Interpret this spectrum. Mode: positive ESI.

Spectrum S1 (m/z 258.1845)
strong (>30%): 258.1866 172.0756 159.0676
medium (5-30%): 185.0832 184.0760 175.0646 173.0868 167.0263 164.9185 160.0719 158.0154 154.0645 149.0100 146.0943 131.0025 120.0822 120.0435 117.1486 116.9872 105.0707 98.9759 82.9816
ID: Likely formula C17H23NO ([M+H]+, ion C17H24NO+). (p = 0.91). tR 5.8 min.
Structure candidates for C17H23NO [M+H]+, most likely first: 0.18 2-n-octyl-4-hydroxyquinoline, CCCCCCCCc1cc(=O)c2ccccc2[nH]1 | 0.08 2-(5-methylheptyl)-1H-quinolin-4-one, CCC(C)CCCCc1cc(=O)c2ccccc2[nH]1 | 0.04 2-(6-methylheptyl)-1H-quinolin-4-one, CC(C)CCCCCc1cc(=O)c2ccccc2[nH]1 | 0.70 other
Peak formulas, by exact mass: 258.1866 = C17H24NO+ precursor | 172.0756 = C11H10NO+ (C6H14 lost) | 120.0435 = C7H6NO+ (C10H18 lost) | 105.0707 = C8H9+ (C9H15NO lost)

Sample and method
Study organism: Homo sapiens
Instrument: maXis
Preparation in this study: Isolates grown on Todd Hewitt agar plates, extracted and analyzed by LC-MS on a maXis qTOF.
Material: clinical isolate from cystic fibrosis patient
Medium: Todd Hewitt agar
Title: CF Strains Todd Hewitt Agar
